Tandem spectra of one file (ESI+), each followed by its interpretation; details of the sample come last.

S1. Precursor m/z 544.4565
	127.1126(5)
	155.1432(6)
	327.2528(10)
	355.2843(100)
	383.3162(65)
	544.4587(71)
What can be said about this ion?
The ion is C31H62NO6+. Likely class: Glycerolipids. Retention time: 6.9 min.
Assigned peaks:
127.1126 C8H15O+
155.1432 C10H19O+
327.2528 C19H35O4+
355.2843 C21H39O4+ (loss of C10H23NO2)
383.3162 C23H43O4+ (loss of C8H19NO2)
544.4587 precursor

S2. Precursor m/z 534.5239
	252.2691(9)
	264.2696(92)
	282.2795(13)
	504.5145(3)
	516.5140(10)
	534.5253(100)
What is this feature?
The ion is C35H68NO2+. Likely class: Sphingolipids. Retention time: 7.1 min.
Assigned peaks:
252.2691 C17H34N+
264.2696 C18H34N+
282.2795 C18H36NO+
516.5140 C35H66NO+ (loss of H2O)
534.5253 precursor

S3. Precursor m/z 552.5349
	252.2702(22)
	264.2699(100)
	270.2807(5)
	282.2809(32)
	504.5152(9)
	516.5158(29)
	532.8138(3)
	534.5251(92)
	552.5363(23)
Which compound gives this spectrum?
Level 3: Cer 18:1;O2/17:0 | C35H69NO3 | [M+H]+. Retention time: 7.1 min.
Assigned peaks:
252.2702 C17H34N+
264.2699 C18H34N+
270.2807 C17H36NO+
282.2809 C18H36NO+
504.5152 C34H66NO+ (loss of CH4O2)
516.5158 C35H66NO+ (loss of 2 H2O)
534.5251 C35H68NO2+ (loss of H2O)
552.5363 precursor

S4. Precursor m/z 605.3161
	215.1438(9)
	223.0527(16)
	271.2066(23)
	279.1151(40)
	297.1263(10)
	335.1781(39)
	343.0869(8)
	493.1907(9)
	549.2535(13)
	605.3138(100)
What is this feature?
[M+H]+ of C33H50O6P2. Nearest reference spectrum Bis (2,4-di-tert-butylphenyl) pentaerythritol diphosphite, CC(C)(C)c1ccc(OP2OCC3(CO2)COP(Oc2ccc(C(C)(C)C)cc2C(C)(C)C)OC3)c(C(C)(C)C)c1; the fit is partial, so an isomer is as likely. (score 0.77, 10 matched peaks). Retention time: 7.4 min.
Assigned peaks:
215.1438 C15H19O+
223.0527 C11H12O3P+
271.2066 C19H27O+
279.1151 C15H20O3P+
335.1781 C19H28O3P+
605.3138 precursor

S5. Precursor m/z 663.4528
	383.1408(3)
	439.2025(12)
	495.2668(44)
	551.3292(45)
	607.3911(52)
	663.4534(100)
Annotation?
[M+H]+ of Tris(2,4-di-tert-butylphenyl)phosphate (C42H63O4P); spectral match. CC(C)(C)c1ccc(OP(=O)(Oc2ccc(C(C)(C)C)cc2C(C)(C)C)Oc2ccc(C(C)(C)C)cc2C(C)(C)C)c(C(C)(C)C)c1. Compound class: Organic phosphoric acids and derivatives. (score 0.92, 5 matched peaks). Retention time: 7.7 min.
Assigned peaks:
383.1408 C22H24O4P+
439.2025 C26H32O4P+
495.2668 C30H40O4P+ (loss of C12H24)
551.3292 C34H48O4P+ (loss of C8H16)
607.3911 C38H56O4P+ (loss of C4H8)
663.4534 precursor

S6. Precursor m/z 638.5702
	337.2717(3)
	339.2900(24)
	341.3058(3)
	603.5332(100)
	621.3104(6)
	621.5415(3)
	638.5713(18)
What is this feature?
[M+NH4]+ of DG 18:1_18:1, C39H72O5 (rule-based lipid annotation). Retention time: 8.1 min.
Assigned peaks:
339.2900 C21H39O3+
603.5332 C39H71O4+ (loss of H2O + NH3)
638.5713 precursor

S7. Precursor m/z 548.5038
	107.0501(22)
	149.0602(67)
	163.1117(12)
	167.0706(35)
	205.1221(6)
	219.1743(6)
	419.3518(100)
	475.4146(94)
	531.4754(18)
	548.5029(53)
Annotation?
The ion is C35H66NO3+. Retention time: 8.2 min.
Assigned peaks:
107.0501 C7H7O+
149.0602 C9H9O2+
163.1117 C11H15O+
167.0706 C9H11O3+
205.1221 C13H17O2+
219.1743 C15H23O+
419.3518 C27H47O3+ (loss of C8H19N)
475.4146 C31H55O3+ (loss of C4H11N)
548.5029 precursor

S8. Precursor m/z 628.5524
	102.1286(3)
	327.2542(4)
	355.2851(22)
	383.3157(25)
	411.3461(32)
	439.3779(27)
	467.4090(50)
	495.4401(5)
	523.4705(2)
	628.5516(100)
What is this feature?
triacylglycerol; TG 34:0; C37H70O6; [M+NH4]+. Retention time: 8.4 min.
Assigned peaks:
102.1286 C6H16N+
327.2542 C19H35O4+
355.2851 C21H39O4+
383.3157 C23H43O4+
411.3461 C25H47O4+
439.3779 C27H51O4+ (loss of C10H23NO2)
467.4090 C29H55O4+ (loss of C8H19NO2)
495.4401 C31H59O4+ (loss of C6H15NO2)
628.5516 precursor

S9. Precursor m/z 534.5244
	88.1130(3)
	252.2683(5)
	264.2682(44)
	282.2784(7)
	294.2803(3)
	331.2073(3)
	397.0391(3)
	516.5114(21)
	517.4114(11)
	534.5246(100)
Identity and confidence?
Head-group and chain ions give ceramide: Cer 18:1;O2/17:0, C35H69NO3, [M+H-H2O]+. Retention time: 8.6 min.
Assigned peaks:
88.1130 C5H14N+
252.2683 C17H34N+
264.2682 C18H34N+
282.2784 C18H36NO+
294.2803 C19H36NO+
534.5246 precursor

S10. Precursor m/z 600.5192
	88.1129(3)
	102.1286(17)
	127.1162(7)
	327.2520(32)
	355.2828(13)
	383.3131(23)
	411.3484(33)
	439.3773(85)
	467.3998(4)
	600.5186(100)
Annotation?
Level 4: C35H70NO6+. Retention time: 8.7 min.
Assigned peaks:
411.3484 C25H47O4+ (loss of C10H23NO2)
439.3773 C27H51O4+ (loss of C8H19NO2)
600.5186 precursor

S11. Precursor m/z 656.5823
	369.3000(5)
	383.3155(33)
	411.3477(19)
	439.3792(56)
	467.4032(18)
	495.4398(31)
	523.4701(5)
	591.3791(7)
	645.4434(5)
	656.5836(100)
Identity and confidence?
Level 3: TG 36:0 | C39H74O6 | [M+NH4]+. Retention time: 8.8 min.
Assigned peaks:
369.3000 C22H41O4+
383.3155 C23H43O4+
411.3477 C25H47O4+
439.3792 C27H51O4+
495.4398 C31H59O4+ (loss of C8H19NO2)
656.5836 precursor

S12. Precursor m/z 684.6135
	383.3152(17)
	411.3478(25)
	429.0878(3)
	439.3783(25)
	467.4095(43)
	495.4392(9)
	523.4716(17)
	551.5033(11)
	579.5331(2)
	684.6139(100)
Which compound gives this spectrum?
triacylglycerol; TG 38:0; C41H78O6; [M+NH4]+. Retention time: 9.2 min.
Assigned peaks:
383.3152 C23H43O4+
411.3478 C25H47O4+
439.3783 C27H51O4+
467.4095 C29H55O4+
523.4716 C33H63O4+ (loss of C8H19NO2)
551.5033 C35H67O4+ (loss of C6H15NO2)
579.5331 C37H71O4+ (loss of C4H11NO2)
684.6139 precursor

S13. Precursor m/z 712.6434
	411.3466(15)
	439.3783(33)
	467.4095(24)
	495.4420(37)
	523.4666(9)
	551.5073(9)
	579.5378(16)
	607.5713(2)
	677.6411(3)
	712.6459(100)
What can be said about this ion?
[M+NH4]+ of TG 40:0, C43H82O6 (rule-based lipid annotation). Retention time: 9.6 min.
Assigned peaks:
411.3466 C25H47O4+
439.3783 C27H51O4+
467.4095 C29H55O4+
495.4420 C31H59O4+
551.5073 C35H67O4+ (loss of C8H19NO2)
579.5378 C37H71O4+ (loss of C6H15NO2)
712.6459 precursor

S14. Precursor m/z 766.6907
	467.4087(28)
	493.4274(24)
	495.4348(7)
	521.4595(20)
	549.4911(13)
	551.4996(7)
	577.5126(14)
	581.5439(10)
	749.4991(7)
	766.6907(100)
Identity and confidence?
[M+NH4]+ of TG 44:1, C47H88O6 (rule-based lipid annotation). Retention time: 9.9 min.
Assigned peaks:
467.4087 C29H55O4+
493.4274 C31H57O4+
521.4595 C33H61O4+
549.4911 C35H65O4+
766.6907 precursor

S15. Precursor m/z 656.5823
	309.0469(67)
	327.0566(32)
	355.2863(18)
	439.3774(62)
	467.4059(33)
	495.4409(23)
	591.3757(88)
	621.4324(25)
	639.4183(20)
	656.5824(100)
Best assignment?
[M+NH4]+ of TG 36:0, C39H74O6 (rule-based lipid annotation). Only the total of carbons and double bonds is known. Retention time: 9.9 min.
Assigned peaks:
355.2863 C21H39O4+
439.3774 C27H51O4+
495.4409 C31H59O4+ (loss of C8H19NO2)
656.5824 precursor

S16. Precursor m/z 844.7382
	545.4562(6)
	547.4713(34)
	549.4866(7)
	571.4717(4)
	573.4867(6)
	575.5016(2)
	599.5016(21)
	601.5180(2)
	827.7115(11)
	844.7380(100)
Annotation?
[M+NH4]+ of TG 50:4, C53H94O6 (rule-based lipid annotation). Retention time: 10.0 min.
Assigned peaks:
545.4562 C35H61O4+
547.4713 C35H63O4+
549.4866 C35H65O4+
571.4717 C37H63O4+
573.4867 C37H65O4+
601.5180 C39H69O4+
827.7115 C53H95O6+ (loss of NH3)
844.7380 precursor

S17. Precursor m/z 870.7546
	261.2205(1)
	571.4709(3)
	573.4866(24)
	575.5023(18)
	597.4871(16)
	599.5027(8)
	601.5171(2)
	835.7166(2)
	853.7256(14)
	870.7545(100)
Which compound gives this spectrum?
Level 3: TG 52:5 | C55H96O6 | [M+NH4]+. Retention time: 10.1 min.
Assigned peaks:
571.4709 C37H63O4+
573.4866 C37H65O4+
575.5023 C37H67O4+
597.4871 C39H65O4+
599.5027 C39H67O4+
835.7166 C55H95O5+ (loss of H2O + NH3)
853.7256 C55H97O6+ (loss of NH3)
870.7545 precursor

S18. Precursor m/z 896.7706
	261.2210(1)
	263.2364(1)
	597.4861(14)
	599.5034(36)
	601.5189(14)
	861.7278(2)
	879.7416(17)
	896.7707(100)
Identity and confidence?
Lipid: TG 54:6 (C57H98O6, [M+NH4]+). Retention time: 10.1 min.
Assigned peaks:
597.4861 C39H65O4+
599.5034 C39H67O4+
601.5189 C39H69O4+
879.7416 C57H99O6+ (loss of NH3)
896.7707 precursor

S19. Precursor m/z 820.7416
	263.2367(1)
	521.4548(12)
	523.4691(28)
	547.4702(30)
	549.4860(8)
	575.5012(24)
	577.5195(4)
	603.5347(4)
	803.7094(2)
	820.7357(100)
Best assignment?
Lipid: TG 48:2 (C51H94O6, [M+NH4]+). Only the total of carbons and double bonds is known. Retention time: 10.2 min.
Assigned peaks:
577.5195 C37H69O4+
603.5347 C39H71O4+
820.7357 precursor

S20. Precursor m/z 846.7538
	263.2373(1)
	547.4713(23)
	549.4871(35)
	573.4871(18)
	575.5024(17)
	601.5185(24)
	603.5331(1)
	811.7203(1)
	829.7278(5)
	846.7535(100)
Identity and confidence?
triacylglycerol; TG 50:3; C53H96O6; [M+NH4]+. Retention time: 10.2 min.
Assigned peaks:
547.4713 C35H63O4+
549.4871 C35H65O4+
573.4871 C37H65O4+
575.5024 C37H67O4+
601.5185 C39H69O4+
829.7278 C53H97O6+ (loss of NH3)
846.7535 precursor

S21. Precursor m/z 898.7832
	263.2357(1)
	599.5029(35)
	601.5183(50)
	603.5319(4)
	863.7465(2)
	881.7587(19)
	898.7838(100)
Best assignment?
Lipid: TG 54:5 (C57H100O6, [M+NH4]+). Retention time: 10.3 min.
Assigned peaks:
599.5029 C39H67O4+
601.5183 C39H69O4+
881.7587 C57H101O6+ (loss of NH3)
898.7838 precursor

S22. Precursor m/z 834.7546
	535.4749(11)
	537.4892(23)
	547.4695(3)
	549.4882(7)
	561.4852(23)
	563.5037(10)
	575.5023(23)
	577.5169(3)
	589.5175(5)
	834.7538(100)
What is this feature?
triacylglycerol; TG 49:2; C52H96O6; [M+NH4]+. Retention time: 10.3 min.
Assigned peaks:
535.4749 C34H63O4+
537.4892 C34H65O4+
549.4882 C35H65O4+
563.5037 C36H67O4+
575.5023 C37H67O4+
589.5175 C38H69O4+
834.7538 precursor

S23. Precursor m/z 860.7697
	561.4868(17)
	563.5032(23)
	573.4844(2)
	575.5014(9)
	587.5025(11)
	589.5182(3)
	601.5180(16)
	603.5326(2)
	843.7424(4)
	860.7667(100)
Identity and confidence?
[M+NH4]+ of TG 51:3, C54H98O6 (rule-based lipid annotation). Retention time: 10.4 min.
Assigned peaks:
561.4868 C36H65O4+
563.5032 C36H67O4+
587.5025 C38H67O4+
589.5182 C38H69O4+
601.5180 C39H69O4+
843.7424 C54H99O6+ (loss of NH3)
860.7667 precursor

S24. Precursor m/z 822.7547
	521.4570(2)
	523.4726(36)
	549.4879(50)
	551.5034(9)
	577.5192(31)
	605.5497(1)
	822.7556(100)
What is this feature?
[M+NH4]+ of TG 48:1, C51H96O6 (rule-based lipid annotation). Retention time: 10.4 min.
Assigned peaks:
523.4726 C33H63O4+
549.4879 C35H65O4+
551.5034 C35H67O4+
577.5192 C37H69O4+
822.7556 precursor

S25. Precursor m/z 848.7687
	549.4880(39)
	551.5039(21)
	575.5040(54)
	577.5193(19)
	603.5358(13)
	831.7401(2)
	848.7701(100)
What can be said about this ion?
triacylglycerol; TG 50:2; C53H98O6; [M+NH4]+. Retention time: 10.4 min.
Assigned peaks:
549.4880 C35H65O4+
551.5039 C35H67O4+
575.5040 C37H67O4+
577.5193 C37H69O4+
603.5358 C39H71O4+
848.7701 precursor

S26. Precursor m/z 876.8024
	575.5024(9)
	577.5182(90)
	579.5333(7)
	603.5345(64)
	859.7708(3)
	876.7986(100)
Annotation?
Level 3: TG 52:2 | C55H102O6 | [M+NH4]+. Retention time: 10.7 min.
Assigned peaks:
575.5024 C37H67O4+
577.5182 C37H69O4+
579.5333 C37H71O4+
603.5345 C39H71O4+
876.7986 precursor

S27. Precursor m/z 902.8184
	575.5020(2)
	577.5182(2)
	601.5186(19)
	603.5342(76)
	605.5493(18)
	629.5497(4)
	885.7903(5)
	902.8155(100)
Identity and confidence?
triacylglycerol; TG 54:3; C57H104O6; [M+NH4]+. Retention time: 10.7 min.
Assigned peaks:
601.5186 C39H69O4+
603.5342 C39H71O4+
605.5493 C39H73O4+
629.5497 C41H73O4+
885.7903 C57H105O6+ (loss of NH3)
902.8155 precursor

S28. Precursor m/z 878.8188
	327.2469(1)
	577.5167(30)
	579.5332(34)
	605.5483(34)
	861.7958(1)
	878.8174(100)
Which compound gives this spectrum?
[M+NH4]+ of TG 52:1, C55H104O6 (rule-based lipid annotation). Retention time: 10.9 min.
Assigned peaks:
579.5332 C37H71O4+
878.8174 precursor

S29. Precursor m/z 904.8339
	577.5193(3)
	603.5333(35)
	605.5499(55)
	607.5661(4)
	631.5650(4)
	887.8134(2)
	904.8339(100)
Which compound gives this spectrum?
Lipid: TG 54:2 (C57H106O6, [M+NH4]+). Retention time: 10.9 min.
Assigned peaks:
577.5193 C37H69O4+
603.5333 C39H71O4+
605.5499 C39H73O4+
607.5661 C39H75O4+
631.5650 C41H75O4+
904.8339 precursor

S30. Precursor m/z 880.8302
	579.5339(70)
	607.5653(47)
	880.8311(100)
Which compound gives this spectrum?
C55H110NO6+; most likely C55H106O6 as [M+NH4]+. No structure assigned. Likely class: Glycerolipids. Retention time: 11.0 min.
Assigned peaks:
579.5339 C37H71O4+
607.5653 C39H75O4+
880.8311 precursor

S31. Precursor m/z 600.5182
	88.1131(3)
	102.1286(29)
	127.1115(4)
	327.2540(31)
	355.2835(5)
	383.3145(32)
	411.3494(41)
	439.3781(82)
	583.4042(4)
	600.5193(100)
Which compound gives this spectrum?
The ion is C35H70NO6+. Likely class: Glycerolipids. Retention time: 11.1 min.
Assigned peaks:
127.1115 C8H15O+
327.2540 C19H35O4+
355.2835 C21H39O4+
383.3145 C23H43O4+
411.3494 C25H47O4+ (loss of C10H23NO2)
439.3781 C27H51O4+ (loss of C8H19NO2)
600.5193 precursor

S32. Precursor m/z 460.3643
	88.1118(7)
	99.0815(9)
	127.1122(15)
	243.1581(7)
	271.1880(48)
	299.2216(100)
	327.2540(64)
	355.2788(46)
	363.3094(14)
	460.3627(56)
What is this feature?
C25H50NO6+; most likely C25H46O6 as [M+NH4]+. No structure assigned. Likely class: Glycerolipids. Retention time: 11.2 min.
Assigned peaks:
99.0815 C6H11O+
127.1122 C8H15O+
299.2216 C17H31O4+ (loss of C8H19NO2)
327.2540 C19H35O4+ (loss of C6H15NO2)
363.3094 C20H43O5+ (loss of C5H7NO)
460.3627 precursor

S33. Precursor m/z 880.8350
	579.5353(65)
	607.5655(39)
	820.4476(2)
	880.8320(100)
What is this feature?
Level 3: TG 52:0 | C55H106O6 | [M+NH4]+. Retention time: 12.0 min.
Assigned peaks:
579.5353 C37H71O4+
607.5655 C39H75O4+
880.8320 precursor

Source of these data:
Sample origin: Homo sapiens
Run details: material: vitreous body; method: positive mode; clinical group: proliferative diabetic retinopathy
Dataset: Metabolomics Workbench ST000699 - GNPS - Human vitreous amino acid & lipid analysis
Keywords: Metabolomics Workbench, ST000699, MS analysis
